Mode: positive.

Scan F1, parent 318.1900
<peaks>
  95.0849 / 7 "C7H11+"
  97.0643 / 34 "C6H9O+"
  99.0435 / 100 "C5H7O2+"
  101.0592 / 16 "C5H9O2+"
  109.0646 / 5 "C7H9O+"
  113.0593 / 11 "C6H9O2+"
  115.0749 / 34 "C6H11O2+"
  123.0798 / 6 "C8H11O+ loss of C7H17NO5"
  125.0588 / 5 "C7H9O2+ loss of C8H19NO4"
  127.0752 / 5 "C7H11O2+ loss of C8H17NO4"
  141.0905 / 9 "C8H13O2+ loss of C7H15NO4"
  157.0855 / 48 "C8H13O3+ loss of C7H15NO3"
  169.0859 / 6 "C9H13O3+ loss of C6H15NO3"
  318.1884 / 12 "C15H28NO6+ precursor"
</peaks>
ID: Composition C15H28NO6+; not identified further. Observed at 405 s.

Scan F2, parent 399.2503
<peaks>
  98.9838 / 8 "H4O4P+"
  101.0957 / 14 "C6H13O+"
  123.0414 / 5
  124.9996 / 4 "C2H6O4P+"
  143.0100 / 18 "C2H8O5P+"
  199.0725 / 100 "C6H16O5P+"
  267.1200 / 6
  299.1612 / 20 "C12H28O6P+ loss of C6H12O"
  381.3140 / 5
</peaks>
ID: Formula C18H39O7P, ion [M+H]+. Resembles Tri(butoxyethyl)phosphate (P(=O)(OCCOCCCC)(OCCOCCCC)OCCOCCCC) but not peak for peak; possibly an isomer. Observed at 512 s.

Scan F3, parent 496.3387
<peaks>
  104.1066 / 47 "C5H14NO+"
  184.0729 / 100 "C5H15NO4P+"
  478.3281 / 11 "C24H49NO6P+ loss of H2O"
  496.3389 / 25 "C24H51NO7P+ precursor"
</peaks>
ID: LPC 16:0, C24H50NO7P, [M+H]+; lysophosphatidylcholine by its class-specific fragments. Observed at 465 s.

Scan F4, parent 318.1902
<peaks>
  95.0852 / 5 "C7H11+"
  97.0644 / 39 "C6H9O+"
  99.0436 / 100 "C5H7O2+"
  101.0592 / 18 "C5H9O2+"
  109.0646 / 5 "C7H9O+"
  113.0594 / 12 "C6H9O2+"
  115.0750 / 35 "C6H11O2+"
  123.0800 / 9 "C8H11O+ loss of C7H17NO5"
  125.0591 / 5 "C7H9O2+ loss of C8H19NO4"
  141.0908 / 7 "C8H13O2+ loss of C7H15NO4"
  145.0490 / 5 "C6H9O4+ loss of C9H19NO2"
  157.0855 / 44 "C8H13O3+ loss of C7H15NO3"
  169.0854 / 6 "C9H13O3+ loss of C6H15NO3"
  318.1864 / 6
</peaks>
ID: Likely formula C15H24O6 ([M+NH4]+, ion C15H28NO6+). Observed at 518 s.

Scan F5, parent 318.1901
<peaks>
  95.0849 / 6 "C7H11+"
  97.0642 / 39 "C6H9O+"
  99.0436 / 100 "C5H7O2+"
  101.0592 / 14 "C5H9O2+"
  109.0643 / 7 "C7H9O+"
  111.0438 / 5 "C6H7O2+"
  113.0594 / 11 "C6H9O2+"
  115.0750 / 34 "C6H11O2+"
  123.0801 / 10 "C8H11O+ loss of C7H17NO5"
  125.0597 / 5 "C7H9O2+ loss of C8H19NO4"
  141.0906 / 8 "C8H13O2+ loss of C7H15NO4"
  157.0854 / 44 "C8H13O3+ loss of C7H15NO3"
  169.0860 / 6 "C9H13O3+ loss of C6H15NO3"
  318.1854 / 6
</peaks>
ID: Composition C15H28NO6+; not identified further. Observed at 528 s.

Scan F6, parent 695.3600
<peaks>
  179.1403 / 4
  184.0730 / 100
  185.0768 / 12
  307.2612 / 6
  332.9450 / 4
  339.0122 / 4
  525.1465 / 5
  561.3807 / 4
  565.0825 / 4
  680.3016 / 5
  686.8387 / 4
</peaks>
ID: Unassigned. Observed at 487 s.

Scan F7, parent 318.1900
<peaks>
  95.0850 / 6 "C7H11+"
  97.0643 / 43 "C6H9O+"
  99.0435 / 100 "C5H7O2+"
  101.0591 / 14 "C5H9O2+"
  109.0650 / 6 "C7H9O+"
  113.0591 / 13 "C6H9O2+"
  115.0749 / 33 "C6H11O2+"
  123.0800 / 6 "C8H11O+ loss of C7H17NO5"
  125.0589 / 5 "C7H9O2+ loss of C8H19NO4"
  141.0907 / 8 "C8H13O2+ loss of C7H15NO4"
  145.0493 / 7 "C6H9O4+ loss of C9H19NO2"
  157.0854 / 60 "C8H13O3+ loss of C7H15NO3"
  169.0850 / 6 "C9H13O3+ loss of C6H15NO3"
  301.1633 / 5 "C15H25O6+ loss of NH3"
</peaks>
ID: Composition C15H28NO6+; not identified further. Observed at 393 s.

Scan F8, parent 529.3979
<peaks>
  104.1066 / 47 "C5H14NO+"
  184.0730 / 100 "C9H12O4+•"
  511.3875 / 14 "C32H51N2O3+ loss of H2O"
  529.3981 / 29 "C32H53N2O4+ precursor"
</peaks>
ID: Precursor ion composition C32H53N2O4+; no structure assigned. Observed at 465 s.

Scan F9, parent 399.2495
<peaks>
  98.9837 / 9 "H4O4P+"
  101.0957 / 13 "C6H13O+"
  124.9995 / 5 "C2H6O4P+"
  143.0100 / 20 "C2H8O5P+"
  199.0725 / 100 "C6H16O5P+"
  296.2939 / 5
  299.1611 / 21 "C12H28O6P+ loss of C6H12O"
</peaks>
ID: C18H39O7P, [M+H]+: Tri(butoxyethyl)phosphate or an isomer (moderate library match). CCCCOCCOP(=O)(OCCOCCCC)OCCOCCCC. Observed at 405 s.

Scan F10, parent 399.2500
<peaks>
  98.9837 / 5 "H4O4P+"
  101.0956 / 10 "C6H13O+"
  143.0102 / 15 "C2H8O5P+"
  199.0726 / 100 "C6H16O5P+"
  243.0990 / 4 "C8H20O6P+ loss of C10H20O"
  267.1200 / 4
  299.1613 / 32 "C12H28O6P+ loss of C6H12O"
</peaks>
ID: Tentative: Tri(butoxyethyl)phosphate (C18H39O7P, [M+H]+), CCCCOCCOP(=O)(OCCOCCCC)OCCOCCCC, or a close isomer. Observed at 543 s.

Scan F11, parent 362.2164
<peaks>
  95.0853 / 14 "C7H11+"
  97.0644 / 71 "C6H9O+"
  99.0436 / 100 "C5H7O2+"
  101.0592 / 56 "C5H9O2+"
  109.1011 / 21 "C8H13+"
  111.0803 / 30 "C7H11O+"
  113.0594 / 51 "C6H9O2+"
  115.0749 / 25 "C6H11O2+"
  123.0799 / 33 "C8H11O+"
  131.0701 / 22 "C6H11O3+"
  132.1383 / 21
  137.0959 / 19 "C9H13O+"
  141.0898 / 17 "C8H13O2+"
  157.0862 / 19 "C8H13O3+"
</peaks>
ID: Composition C17H32NO7+; not identified further. Observed at 428 s.

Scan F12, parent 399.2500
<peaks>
  98.9837 / 5 "H4O4P+"
  101.0957 / 10 "C6H13O+ (piece *CCOCCCC)"
  143.0101 / 15 "C2H8O5P+"
  199.0725 / 100 "C6H16O5P+"
  243.0986 / 5 "C8H20O6P+ loss of C10H20O"
  296.2940 / 5
  299.1611 / 30 "C12H28O6P+ (piece *OP(=O)(OCCOCCCC)OCCOCCCC)"
</peaks>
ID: C18H39O7P, seen as [M+H]+. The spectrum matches Tri(butoxyethyl)phosphate, CCCCOCCOP(=O)(OCCOCCCC)OCCOCCCC (MSI level 2). Observed at 435 s.

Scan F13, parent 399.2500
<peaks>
  98.9837 / 5 "H4O4P+"
  101.0957 / 10 "C6H13O+ (piece *CCOCCCC)"
  143.0101 / 15 "C2H8O5P+"
  199.0726 / 100 "C6H16O5P+"
  243.0986 / 5 "C8H20O6P+ loss of C10H20O"
  299.1612 / 32 "C12H28O6P+ (piece *OP(=O)(OCCOCCCC)OCCOCCCC)"
</peaks>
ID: [M+H]+, C18H39O7P, P(=O)(OCCOCCCC)(OCCOCCCC)OCCOCCCC, Tri(butoxyethyl)phosphate [level 2]. Observed at 384 s.

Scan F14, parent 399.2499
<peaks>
  98.9837 / 9 "H4O4P+"
  101.0956 / 14 "C6H13O+"
  124.9996 / 5 "C2H6O4P+"
  143.0101 / 19 "C2H8O5P+"
  199.0725 / 100 "C6H16O5P+"
  243.0983 / 5 "C8H20O6P+ loss of C10H20O"
  299.1612 / 22 "C12H28O6P+ loss of C6H12O"
</peaks>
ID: Tentative: Tri(butoxyethyl)phosphate (C18H39O7P, [M+H]+), CCCCOCCOP(=O)(OCCOCCCC)OCCOCCCC, or a close isomer. Observed at 395 s.

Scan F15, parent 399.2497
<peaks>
  98.9837 / 9 "H4O4P+"
  101.0957 / 13 "C6H13O+"
  123.0411 / 4
  124.9996 / 5 "C2H6O4P+"
  143.0100 / 20 "C2H8O5P+"
  199.0725 / 100 "C6H16O5P+"
  243.0982 / 4 "C8H20O6P+ loss of C10H20O"
  267.1195 / 7
  299.1613 / 22 "C12H28O6P+ loss of C6H12O"
</peaks>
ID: C18H39O7P, [M+H]+: Tri(butoxyethyl)phosphate or an isomer (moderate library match). CCCCOCCOP(=O)(OCCOCCCC)OCCOCCCC. Observed at 529 s.

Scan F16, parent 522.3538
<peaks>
  104.1067 / 22 "C5H14NO+"
  184.0730 / 100 "C5H15NO4P+"
  504.3439 / 7 "C26H51NO6P+ loss of H2O"
  522.3546 / 12 "C26H53NO7P+ precursor"
</peaks>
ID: LPC 18:1, C26H52NO7P, [M+H]+; lysophosphatidylcholine by its class-specific fragments. Observed at 461 s.

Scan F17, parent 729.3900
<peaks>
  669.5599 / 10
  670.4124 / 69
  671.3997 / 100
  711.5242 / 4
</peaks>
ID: Unassigned. Observed at 496 s.

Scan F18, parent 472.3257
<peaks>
  117.0542 / 100 "C5H9O3+"
  121.0644 / 11 "C8H9O+"
  161.0804 / 11 "C7H13O4+"
  165.0906 / 16 "C10H13O2+"
  197.1167 / 6 "C11H17O3+"
  209.1166 / 10 "C12H17O3+"
  233.1893 / 14 "C16H25O+"
  277.2154 / 18 "C18H29O2+ loss of C7H17NO5"
  343.1741 / 9 "C17H27O7+ loss of C8H19N"
</peaks>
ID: Likely formula C25H42O7 ([M+NH4]+, ion C25H46NO7+). Observed at 394 s.
Possible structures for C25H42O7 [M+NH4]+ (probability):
- COC(=O)COCCOCCOCCOCCOc1ccc(C(C)(C)CC(C)(C)C)cc1 (in silico) 0.21
- CCCCCCCCc1ccc(OCCOCCOCCOCCOCC(=O)OC)cc1 0.04
- none of these 0.75

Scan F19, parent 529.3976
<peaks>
  104.1066 / 47 "C5H14NO+"
  184.0729 / 100 "C9H12O4+•"
  511.3872 / 12 "C32H51N2O3+ loss of H2O"
  529.3976 / 27 "C32H53N2O4+ precursor"
</peaks>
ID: Level 4: C32H53N2O4+. Observed at 473 s.

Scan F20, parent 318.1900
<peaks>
  95.0850 / 7 "C7H11+"
  97.0643 / 45 "C6H9O+"
  99.0436 / 100 "C5H7O2+"
  101.0592 / 15 "C5H9O2+"
  111.0439 / 5 "C6H7O2+"
  113.0593 / 9 "C6H9O2+"
  115.0749 / 38 "C6H11O2+"
  123.0800 / 9 "C8H11O+ loss of C7H17NO5"
  125.0591 / 7 "C7H9O2+ loss of C8H19NO4"
  127.0751 / 5 "C7H11O2+ loss of C8H17NO4"
  141.0905 / 8 "C8H13O2+ loss of C7H15NO4"
  145.0491 / 6 "C6H9O4+ loss of C9H19NO2"
  157.0854 / 44 "C8H13O3+ loss of C7H15NO3"
  318.1937 / 8 "C15H28NO6+ precursor"
</peaks>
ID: Composition C15H28NO6+; not identified further. Observed at 429 s.

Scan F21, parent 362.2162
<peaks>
  97.0642 / 77 "C6H9O+"
  99.0435 / 100 "C5H7O2+"
  101.0592 / 51 "C5H9O2+"
  109.0645 / 16 "C7H9O+"
  109.1008 / 13 "C8H13+"
  111.0802 / 21 "C7H11O+"
  113.0593 / 52 "C6H9O2+"
  115.0749 / 32 "C6H11O2+"
  123.0803 / 32 "C8H11O+"
  131.0703 / 16 "C6H11O3+"
  132.1379 / 28
  141.0906 / 17 "C8H13O2+"
  157.0854 / 20 "C8H13O3+"
  269.3039 / 13
</peaks>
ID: Composition C17H32NO7+; not identified further. Observed at 539 s.

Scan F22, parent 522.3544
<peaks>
  104.1066 / 47 "C5H14NO+"
  184.0729 / 100 "C5H15NO4P+"
  504.3435 / 12 "C26H51NO6P+ loss of H2O"
  522.3542 / 25 "C26H53NO7P+ precursor"
</peaks>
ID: [M+H]+ of LPC 18:1, C26H52NO7P (rule-based lipid annotation). Observed at 470 s.

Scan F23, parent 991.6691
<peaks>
  104.1067 / 59 "C5H14NO+"
  184.0731 / 100 "C5H15NO4P+"
  185.0768 / 6
  478.3289 / 17
  479.3318 / 7
  496.3394 / 95
  497.3424 / 36
</peaks>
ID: Composition C48H101N2O14P2+; not identified further. Observed at 454 s.

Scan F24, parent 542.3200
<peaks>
  146.9815 / 67 "C2H5NaO4P+"
  337.2729 / 32 "C21H37O3+"
  359.2546 / 9 "C21H36NaO3+ loss of C5H14NO4P"
  483.2471 / 100 "C23H41NaO7P+ loss of C3H9N"
  542.3207 / 30 "C26H50NNaO7P+ precursor"
</peaks>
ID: Likely formula C26H50NO7P ([M+Na]+, ion C26H50NNaO7P+). Observed at 401 s.

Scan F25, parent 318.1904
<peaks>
  97.0643 / 42 "C6H9O+"
  99.0436 / 100 "C5H7O2+"
  101.0593 / 15 "C5H9O2+"
  109.0644 / 7 "C7H9O+"
  111.0437 / 5 "C6H7O2+"
  113.0594 / 11 "C6H9O2+"
  115.0750 / 35 "C6H11O2+"
  123.0802 / 9 "C8H11O+ loss of C7H17NO5"
  125.0590 / 6 "C7H9O2+ loss of C8H19NO4"
  141.0907 / 8 "C8H13O2+ loss of C7H15NO4"
  145.0491 / 6 "C6H9O4+ loss of C9H19NO2"
  157.0856 / 41 "C8H13O3+ loss of C7H15NO3"
  169.0857 / 5 "C9H13O3+ loss of C6H15NO3"
  318.1896 / 8 "C15H28NO6+ precursor"
</peaks>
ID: Composition C15H28NO6+; not identified further. Observed at 463 s.

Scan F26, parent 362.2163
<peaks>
  97.0642 / 62 "C6H9O+"
  99.0436 / 100 "C5H7O2+"
  101.0592 / 37 "C5H9O2+"
  109.1007 / 28 "C8H13+"
  111.0802 / 25 "C7H11O+"
  113.0594 / 53 "C6H9O2+"
  115.0750 / 40 "C6H11O2+"
  121.1010 / 20 "C9H13+"
  123.0803 / 38 "C8H11O+"
  132.1382 / 27
  137.0961 / 19 "C9H13O+"
  141.0908 / 17 "C8H13O2+"
  157.0854 / 27 "C8H13O3+"
  306.1302 / 17
</peaks>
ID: Composition C17H32NO7+; not identified further. Observed at 439 s.

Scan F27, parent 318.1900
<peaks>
  95.0850 / 6 "C7H11+"
  97.0644 / 42 "C6H9O+"
  99.0436 / 100 "C5H7O2+"
  101.0593 / 16 "C5H9O2+"
  109.0645 / 6 "C7H9O+"
  113.0595 / 10 "C6H9O2+"
  115.0750 / 40 "C6H11O2+"
  123.0800 / 8 "C8H11O+ loss of C7H17NO5"
  125.0591 / 6 "C7H9O2+ loss of C8H19NO4"
  127.0747 / 5 "C7H11O2+ loss of C8H17NO4"
  141.0909 / 8 "C8H13O2+ loss of C7H15NO4"
  157.0856 / 62 "C8H13O3+ loss of C7H15NO3"
  169.0858 / 8 "C9H13O3+ loss of C6H15NO3"
  318.1898 / 21 "C15H28NO6+ precursor"
</peaks>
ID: Composition C15H28NO6+; not identified further. Observed at 554 s.

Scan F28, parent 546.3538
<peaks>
  104.1066 / 41 "C5H14NO+"
  184.0729 / 100 "C5H15NO4P+"
  528.3436 / 9 "C28H51NO6P+ loss of H2O"
  546.3543 / 18 "C28H53NO7P+ precursor"
</peaks>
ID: [M+H]+ of LPC 20:3, C28H52NO7P (rule-based lipid annotation). Observed at 443 s.

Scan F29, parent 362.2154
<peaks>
  95.0849 / 24 "C7H11+"
  97.0642 / 74 "C6H9O+"
  99.0435 / 100 "C5H7O2+"
  101.0592 / 40 "C5H9O2+"
  111.0798 / 20 "C7H11O+"
  113.0593 / 37 "C6H9O2+"
  115.0749 / 32 "C6H11O2+"
  121.1005 / 18 "C9H13+"
  123.0800 / 28 "C8H11O+"
  131.0698 / 14 "C6H11O3+"
  132.1376 / 31
  137.0959 / 17 "C9H13O+"
  141.0905 / 13 "C8H13O2+"
  157.0853 / 22 "C8H13O3+"
</peaks>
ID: Composition C17H32NO7+; not identified further. Observed at 417 s.

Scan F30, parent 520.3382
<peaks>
  104.1066 / 44 "C5H14NO+"
  184.0729 / 100 "C5H15NO4P+"
  502.3281 / 11 "C26H49NO6P+ loss of H2O"
  520.3386 / 22 "C26H51NO7P+ precursor"
</peaks>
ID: LPC 18:2, C26H50NO7P, [M+H]+; lysophosphatidylcholine by its class-specific fragments. Observed at 427 s.

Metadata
Organism or sample type: Homo sapiens
Instrument: LTQ Velos ETD
Sample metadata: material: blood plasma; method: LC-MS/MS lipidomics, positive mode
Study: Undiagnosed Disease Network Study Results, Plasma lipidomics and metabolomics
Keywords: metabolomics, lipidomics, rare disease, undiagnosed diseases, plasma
